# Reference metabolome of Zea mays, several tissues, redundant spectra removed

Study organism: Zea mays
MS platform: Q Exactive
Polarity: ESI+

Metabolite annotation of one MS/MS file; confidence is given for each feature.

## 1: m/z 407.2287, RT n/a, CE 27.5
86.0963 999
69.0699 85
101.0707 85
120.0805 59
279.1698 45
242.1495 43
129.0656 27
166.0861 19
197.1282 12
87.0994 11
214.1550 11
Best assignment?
C20H31N4O5+; most likely C20H30N4O5 as [M+H]+. No structure assigned. (p = 0.98).
Possible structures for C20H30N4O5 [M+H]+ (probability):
CC(C)CC(NC(=O)C(C)NC(=O)CN)C(=O)NC(Cc1ccccc1)C(=O)O (in silico) 0.20
none of these 0.80
Peak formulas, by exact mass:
m/z 69.0699 C5H9+
m/z 86.0963 C5H12N+
m/z 101.0707 C4H9N2O+
m/z 120.0805 C8H10N+
m/z 242.1495 C11H20N3O3+
m/z 279.1698 C15H23N2O3+

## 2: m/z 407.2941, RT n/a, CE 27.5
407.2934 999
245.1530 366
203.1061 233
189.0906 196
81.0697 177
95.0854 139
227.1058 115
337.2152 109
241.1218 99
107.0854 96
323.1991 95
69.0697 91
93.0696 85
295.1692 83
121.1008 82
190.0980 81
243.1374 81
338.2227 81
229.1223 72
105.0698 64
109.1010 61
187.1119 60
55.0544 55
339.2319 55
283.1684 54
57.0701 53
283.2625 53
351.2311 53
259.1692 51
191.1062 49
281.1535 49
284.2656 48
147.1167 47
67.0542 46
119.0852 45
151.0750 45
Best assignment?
Ion formula probably C28H39O2+. (p = 0.53).
Peak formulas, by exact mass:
m/z 55.0544 C4H7+
m/z 57.0701 C4H9+
m/z 67.0542 C5H7+
m/z 69.0697 C5H9+
m/z 81.0697 C6H9+
m/z 93.0696 C7H9+
m/z 95.0854 C7H11+
m/z 105.0698 C8H9+
m/z 107.0854 C8H11+
m/z 109.1010 C8H13+
m/z 119.0852 C9H11+
m/z 121.1008 C9H13+
m/z 147.1167 C11H15+
m/z 151.0750 C9H11O2+
m/z 187.1119 C13H15O+
m/z 189.0906 C12H13O2+
m/z 190.0980 C12H14O2+•
m/z 191.1062 C12H15O2+
m/z 203.1061 C13H15O2+
m/z 227.1058 C15H15O2+
m/z 229.1223 C15H17O2+
m/z 241.1218 C16H17O2+
m/z 243.1374 C16H19O2+
m/z 245.1530 C16H21O2+
m/z 259.1692 C17H23O2+
m/z 281.1535 C19H21O2+
m/z 283.1684 C19H23O2+
m/z 295.1692 C20H23O2+
m/z 323.1991 C22H27O2+ loss of C6H12
m/z 337.2152 C23H29O2+ loss of C5H10
m/z 338.2227 C23H30O2+•
m/z 339.2319 C23H31O2+ loss of C5H8
m/z 351.2311 C24H31O2+ loss of C4H8
m/z 407.2934 precursor

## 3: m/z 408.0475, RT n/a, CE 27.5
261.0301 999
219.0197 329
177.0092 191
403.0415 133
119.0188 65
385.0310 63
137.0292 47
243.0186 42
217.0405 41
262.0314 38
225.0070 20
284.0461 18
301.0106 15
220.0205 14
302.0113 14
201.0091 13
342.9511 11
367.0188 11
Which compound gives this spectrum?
Unknown.

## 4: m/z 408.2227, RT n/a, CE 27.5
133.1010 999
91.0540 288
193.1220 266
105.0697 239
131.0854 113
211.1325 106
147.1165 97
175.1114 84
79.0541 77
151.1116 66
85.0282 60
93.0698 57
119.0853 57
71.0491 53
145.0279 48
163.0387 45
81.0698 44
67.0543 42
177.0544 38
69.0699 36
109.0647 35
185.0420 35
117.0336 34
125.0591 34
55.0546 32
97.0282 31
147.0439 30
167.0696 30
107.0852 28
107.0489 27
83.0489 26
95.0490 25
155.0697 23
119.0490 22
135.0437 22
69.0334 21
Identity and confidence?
C18H34NO9+; most likely C18H30O9 as [M+NH4]+. No structure assigned. Likely class: Fatty Acyls. (p = 0.98).
Peak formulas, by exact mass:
m/z 67.0543 C5H7+
m/z 71.0491 C4H7O+
m/z 79.0541 C6H7+
m/z 81.0698 C6H9+
m/z 85.0282 C4H5O2+
m/z 91.0540 C7H7+
m/z 93.0698 C7H9+
m/z 105.0697 C8H9+
m/z 119.0853 C9H11+
m/z 131.0854 C10H11+
m/z 133.1010 C10H13+
m/z 145.0279 C9H5O2+
m/z 147.1165 C11H15+
m/z 151.1116 C10H15O+
m/z 163.0387 C9H7O3+
m/z 175.1114 C12H15O+
m/z 193.1220 C12H17O2+
m/z 211.1325 C12H19O3+

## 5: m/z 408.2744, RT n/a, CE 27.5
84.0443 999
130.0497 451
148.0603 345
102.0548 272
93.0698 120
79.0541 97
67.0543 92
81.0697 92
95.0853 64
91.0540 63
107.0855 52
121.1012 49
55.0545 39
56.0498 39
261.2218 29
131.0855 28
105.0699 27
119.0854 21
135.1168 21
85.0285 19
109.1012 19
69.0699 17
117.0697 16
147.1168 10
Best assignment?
Level 3: related to FA 19:2 amide of glutamic acid, with -CH4 (-16.0313 Da). Formula C23H37NO5, [M+H]+. The scaffold is a hypothesis.
Peak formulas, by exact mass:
m/z 55.0545 C4H7+
m/z 56.0498 C3H6N+
m/z 67.0543 C5H7+
m/z 69.0699 C5H9+
m/z 79.0541 C6H7+
m/z 81.0697 C6H9+
m/z 84.0443 C4H6NO+
m/z 91.0540 C7H7+
m/z 93.0698 C7H9+
m/z 95.0853 C7H11+
m/z 102.0548 C4H8NO2+
m/z 105.0699 C8H9+
m/z 107.0855 C8H11+
m/z 109.1012 C8H13+
m/z 117.0697 C9H9+
m/z 119.0854 C9H11+
m/z 121.1012 C9H13+
m/z 130.0497 C5H8NO3+
m/z 131.0855 C10H11+
m/z 135.1168 C10H15+
m/z 147.1168 C11H15+
m/z 148.0603 C5H10NO4+
m/z 261.2218 C18H29O+

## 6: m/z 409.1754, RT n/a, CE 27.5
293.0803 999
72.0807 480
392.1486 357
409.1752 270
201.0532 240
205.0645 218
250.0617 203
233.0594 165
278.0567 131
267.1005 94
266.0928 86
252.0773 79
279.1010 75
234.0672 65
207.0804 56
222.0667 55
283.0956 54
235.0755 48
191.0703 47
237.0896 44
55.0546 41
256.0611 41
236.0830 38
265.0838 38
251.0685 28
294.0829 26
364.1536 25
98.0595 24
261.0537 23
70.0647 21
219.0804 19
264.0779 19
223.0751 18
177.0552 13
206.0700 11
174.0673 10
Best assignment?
Ion formula probably C23H25N2O5+. (p = 0.69).
Peak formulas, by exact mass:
m/z 55.0546 C4H7+
m/z 72.0807 C4H10N+
m/z 191.0703 C11H11O3+
m/z 205.0645 C15H9O+
m/z 207.0804 C15H11O+
m/z 233.0594 C16H9O2+
m/z 235.0755 C16H11O2+
m/z 250.0617 C16H10O3+•
m/z 267.1005 C17H15O3+
m/z 278.0567 C17H10O4+•
m/z 279.1010 C18H15O3+
m/z 283.0956 C17H15O4+
m/z 293.0803 C18H13O4+
m/z 392.1486 C23H22NO5+ loss of NH3
m/z 409.1752 precursor

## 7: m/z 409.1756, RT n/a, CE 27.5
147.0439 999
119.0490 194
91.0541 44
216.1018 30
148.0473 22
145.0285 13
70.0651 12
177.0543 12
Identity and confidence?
Composition C23H25N2O5+; not identified further. (p = 0.93).
Peak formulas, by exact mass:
m/z 91.0541 C7H7+
m/z 119.0490 C8H7O+
m/z 147.0439 C9H7O2+

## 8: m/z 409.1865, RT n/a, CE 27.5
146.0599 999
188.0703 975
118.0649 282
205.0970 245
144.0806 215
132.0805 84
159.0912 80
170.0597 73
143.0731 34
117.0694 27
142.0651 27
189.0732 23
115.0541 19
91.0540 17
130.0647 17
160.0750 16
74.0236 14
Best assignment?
Composition C22H25N4O4+; not identified further. Likely class: Indoles and derivatives. (p = 1.00).
Possible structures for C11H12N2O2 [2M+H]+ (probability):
Tryptophan, NC(Cc1c[nH]c2ccccc12)C(=O)O 0.30
none of these 0.70
Peak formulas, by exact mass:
m/z 118.0649 C8H8N+
m/z 132.0805 C9H10N+
m/z 144.0806 C10H10N+
m/z 146.0599 C9H8NO+
m/z 159.0912 C10H11N2+
m/z 170.0597 C11H8NO+
m/z 188.0703 C11H10NO2+
m/z 205.0970 C11H13N2O2+

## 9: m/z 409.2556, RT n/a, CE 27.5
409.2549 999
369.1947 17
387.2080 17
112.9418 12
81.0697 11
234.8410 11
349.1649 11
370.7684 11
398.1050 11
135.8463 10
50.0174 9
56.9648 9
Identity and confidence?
Unassigned.

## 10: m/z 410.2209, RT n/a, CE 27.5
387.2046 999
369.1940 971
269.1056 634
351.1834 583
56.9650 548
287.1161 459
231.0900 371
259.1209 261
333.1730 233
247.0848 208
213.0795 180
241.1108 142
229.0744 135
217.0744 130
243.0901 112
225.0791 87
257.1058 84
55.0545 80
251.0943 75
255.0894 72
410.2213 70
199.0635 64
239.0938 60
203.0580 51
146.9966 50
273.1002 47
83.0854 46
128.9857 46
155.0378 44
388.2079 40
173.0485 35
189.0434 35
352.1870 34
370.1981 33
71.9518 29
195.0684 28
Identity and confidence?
Not annotated.

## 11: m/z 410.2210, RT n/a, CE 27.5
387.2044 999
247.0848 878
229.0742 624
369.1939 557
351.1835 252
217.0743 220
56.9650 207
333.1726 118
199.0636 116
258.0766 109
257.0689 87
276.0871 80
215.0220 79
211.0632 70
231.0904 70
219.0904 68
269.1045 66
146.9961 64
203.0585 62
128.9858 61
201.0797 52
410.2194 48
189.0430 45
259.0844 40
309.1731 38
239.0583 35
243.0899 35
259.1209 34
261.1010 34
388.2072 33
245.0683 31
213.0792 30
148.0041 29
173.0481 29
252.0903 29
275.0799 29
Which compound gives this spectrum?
No confident match or formula.

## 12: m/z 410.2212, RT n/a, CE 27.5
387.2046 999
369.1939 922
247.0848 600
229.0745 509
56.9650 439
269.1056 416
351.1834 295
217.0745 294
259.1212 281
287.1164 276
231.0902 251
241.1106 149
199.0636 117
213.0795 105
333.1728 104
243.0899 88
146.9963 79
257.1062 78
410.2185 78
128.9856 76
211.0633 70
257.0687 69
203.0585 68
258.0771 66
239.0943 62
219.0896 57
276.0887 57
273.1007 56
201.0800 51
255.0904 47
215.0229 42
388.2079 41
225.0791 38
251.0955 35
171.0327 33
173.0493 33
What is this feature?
Not annotated.
